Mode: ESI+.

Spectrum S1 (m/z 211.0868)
49.9840 | 29
68.0176 | 25
76.0932 | 25
86.0725 | 31
98.9546 | 25
105.0364 | 27
115.0534 | 36
116.0513 | 26
117.0565 | 25
128.0510 | 25
129.0743 | 28
139.0637 | 31
140.0488 | 42 "C10H6N+ (loss of C3H5NO)"
141.0575 | 27
144.0751 | 25
148.1840 | 29
154.0630 | 37
155.0737 | 24
157.0728 | 26
166.9465 | 29
167.0705 | 35
168.0689 | 999 "C11H8N2+•"
169.0707 | 170
170.0790 | 24
181.0762 | 93 "C12H9N2+ (loss of CH2O)"
182.0840 | 92
183.0904 | 615 "C12H11N2+ (loss of CO)"
184.0941 | 148
192.0686 | 24
193.0767 | 63 "C13H9N2+ (loss of H2O)"
196.0622 | 575 "C12H8N2O+•"
197.0693 | 181
198.0717 | 58
200.0568 | 40
208.9709 | 25
211.0869 | 472 "precursor"
Annotation: Neutral formula C13H10N2O ([M+H]+); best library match Pyocyanin, SMILES Cn1c2cccc(=O)c-2nc2ccccc21. Class: Organoheterocyclic compounds > Diazanaphthalenes. tR 2.3 min.

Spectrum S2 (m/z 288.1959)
95.0841 | 32
98.8578 | 29
107.9598 | 31
109.1008 | 32
117.0643 | 47
120.0493 | 39
120.1512 | 32
130.0662 | 49
136.9319 | 34
144.0447 | 128 "C9H6NO+"
147.9978 | 41
149.1317 | 36
158.0602 | 38
159.0683 | 999 "C10H9NO+•"
160.0692 | 133
161.0841 | 31
162.0551 | 290 "C9H8NO2+"
162.1024 | 40
163.0625 | 32
169.1058 | 39
172.0761 | 298 "C11H10NO+"
173.0791 | 118
175.0612 | 56
176.0703 | 89 "C10H10NO2+"
176.1544 | 31
183.0624 | 54
184.0755 | 47
186.0918 | 134 "C12H12NO+"
186.1198 | 38
198.0928 | 38
207.0645 | 45
214.1269 | 55
228.1358 | 47
242.1538 | 39
270.1862 | 42 "C18H24NO+ (loss of H2O)"
288.1959 | 402 "precursor"
Annotation: Composition C18H26NO2+; not identified further. Likely class: Quinolines and derivatives. (p = 1.00). tR 5.8 min.

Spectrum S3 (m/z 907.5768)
155.0144 | 32
165.0718 | 37
184.0743 | 36
216.0644 | 31
257.2442 | 37
276.0526 | 48
282.2865 | 73
286.3050 | 30
312.9154 | 29
313.2740 | 999 "C19H37O3+"
314.2791 | 225
315.2837 | 71
316.2944 | 40
324.2614 | 29
337.2679 | 28
365.2745 | 32
368.1522 | 30
393.2303 | 33
397.4037 | 32
407.1875 | 31
413.7275 | 37
436.2816 | 90
437.2854 | 53
454.2930 | 754
454.9307 | 30
455.2974 | 161
456.2926 | 42
456.3724 | 35
491.2545 | 36
499.2878 | 42 "C21H43N2O11+"
507.2252 | 31
533.2702 | 38
589.3124 | 33
612.2053 | 35
728.4302 | 34
886.4257 | 36
Annotation: Composition C42H89N2O14P2+; not identified further. Likely class: Glycerophospholipids. (p = 1.00). tR 6.1 min.

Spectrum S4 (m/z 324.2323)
109.1016 | 73 "C8H13+"
117.0664 | 73
119.0816 | 70
123.1194 | 69
132.9236 | 69
138.0039 | 71
138.9254 | 72
139.0192 | 68
144.0823 | 75
146.0633 | 71
158.0658 | 90
159.0683 | 999 "C10H9NO+•"
160.0730 | 172
172.0766 | 745 "C11H10NO+"
173.0829 | 413 "C11H11NO+•"
174.0815 | 66
176.0725 | 73
184.0761 | 155 "C12H10NO+"
185.0802 | 158
186.0905 | 169 "C12H12NO+"
189.0262 | 73
198.0922 | 356 "C13H12NO+"
198.9983 | 77
199.0960 | 155
212.1120 | 134
214.1239 | 93
215.1246 | 81
216.1374 | 75 "C14H18NO+"
224.1083 | 71
226.1184 | 77
238.1256 | 75
255.1552 | 74
275.1517 | 78
282.1495 | 73
286.1334 | 68
324.2322 | 619 "precursor"
Annotation: Composition C22H30NO+; not identified further. Likely class: Quinolines and derivatives. (p = 1.00). tR 6.4 min.

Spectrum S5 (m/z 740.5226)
105.0753 | 105
171.1148 | 103
185.1085 | 108
187.1478 | 113 "C14H19+"
203.1856 | 259
216.1548 | 137
219.1709 | 140
228.9972 | 112
234.2245 | 93
242.8478 | 124
243.0771 | 113 "C11H16O4P+"
265.0833 | 93 "C10H18O6P+"
269.2242 | 100 "C20H29+"
313.2731 | 381 "C19H37O3+"
314.2828 | 132 "C22H36N+"
331.2785 | 132
349.2621 | 105 "C21H35NO3+•"
351.3008 | 97 "C19H44O3P+"
361.2704 | 135
405.3081 | 120
421.3550 | 98
441.2986 | 157 "C21H46O7P+"
449.3131 | 95
453.1133 | 97
466.4152 | 95
516.6198 | 95
549.4100 | 97
558.4883 | 159 "C36H64NO3+"
599.5035 | 999 "C39H67O4+"
599.5792 | 95
600.4999 | 565 "C38H66NO4+"
600.5757 | 95
601.5004 | 203
602.5002 | 95
682.4808 | 259 "C38H69NO7P+ (loss of C3H6O)"
683.4777 | 117
Annotation: Level 3: PE 36:4 | C41H74NO8P | [M+H]+. tR 9.3 min.

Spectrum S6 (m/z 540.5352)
95.0859 | 51 "C7H11+"
109.0986 | 53
121.0971 | 48
133.0977 | 50
137.1295 | 50
153.0382 | 51
155.1429 | 51 "C10H19O+"
183.0857 | 51
205.1921 | 50
214.1546 | 58
216.9650 | 47
221.2254 | 49 "C16H29+"
222.2347 | 46
226.2501 | 48
239.2494 | 47
241.2366 | 48
252.2688 | 127 "C17H34N+"
254.2898 | 78
258.2762 | 45
264.2694 | 570 "C18H34N+"
265.2740 | 143
266.2846 | 226 "C18H36N+"
268.3034 | 49
270.2815 | 115
282.2789 | 999 "C18H36NO+"
283.2851 | 220
284.2939 | 220 "C18H38NO+"
285.2901 | 50
300.2887 | 266 "C18H38NO2+"
301.2917 | 139
369.3487 | 52
504.5735 | 49
521.5811 | 56
522.5153 | 46
538.5402 | 47
538.6002 | 110
Annotation: Composition C34H70NO3+; not identified further. (p = 0.90). tR 10.3 min.

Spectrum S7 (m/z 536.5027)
97.1005 | 99 "C7H13+"
124.0871 | 136
132.1018 | 122 "C6H14NO2+"
162.9991 | 97
174.0968 | 95
195.1165 | 126
205.0530 | 105
211.1310 | 105
215.1969 | 114
226.0853 | 93
250.2443 | 112
252.2669 | 266 "C17H34N+"
253.2787 | 107
261.2552 | 101
262.2650 | 99
264.2677 | 999 "C18H34N+"
265.2732 | 386
266.2812 | 111
270.2765 | 107
272.2637 | 120
277.2620 | 95
282.2782 | 644 "C18H36NO+"
282.3149 | 112 "C19H40N+"
306.2938 | 120
313.3297 | 149
335.0185 | 95
336.3584 | 262
345.1283 | 130
369.1817 | 107
382.3639 | 165
424.4170 | 312 "C27H54NO2+"
478.5353 | 95
495.4569 | 159
503.4702 | 97
534.4813 | 112
534.5622 | 101
Annotation: ceramide; Cer 18:1;O2/16:1; C34H65NO3; [M+H]+. tR 10.6 min.

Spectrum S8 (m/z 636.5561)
95.0867 | 92
124.1026 | 56
125.0967 | 70 "C8H13O+"
130.8688 | 60
133.1024 | 59
135.1151 | 81
136.1233 | 55
137.1318 | 59 "C10H17+"
149.1308 | 85
163.1477 | 67 "C12H19+"
219.1722 | 51
247.2405 | 100 "C18H31+"
261.2296 | 63
262.2458 | 65
263.2382 | 110 "C18H31O+"
264.2285 | 51
264.2695 | 285 "C18H34N+"
265.2509 | 151 "C18H33O+"
266.2556 | 103
269.1274 | 50
294.0652 | 67
303.2679 | 59 "C21H35O+"
319.2640 | 60 "C21H35O2+"
337.2757 | 982 "C24H35N+•"
338.2767 | 197
338.3219 | 68
339.2900 | 999 "C21H39O3+"
340.2902 | 275
340.3388 | 51
341.2942 | 58
510.5603 | 56
583.4246 | 50
601.5209 | 180 "C39H69O4+ (loss of H2O + NH3)"
602.5204 | 109
602.5880 | 56
603.5248 | 114 "C38H69NO4+•"
Annotation: Composition C39H74NO5+; not identified further. Likely class: Glycerolipids. (p = 1.00). tR 11.9 min.

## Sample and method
Source given for the study: Pseudomonas aeruginosa group
MS platform: maXis
Setting: pH 5.5
Material: sputum culture in artificial CF medium
Health: cystic fibrosis
Study: WinCF pH Experiments
Repository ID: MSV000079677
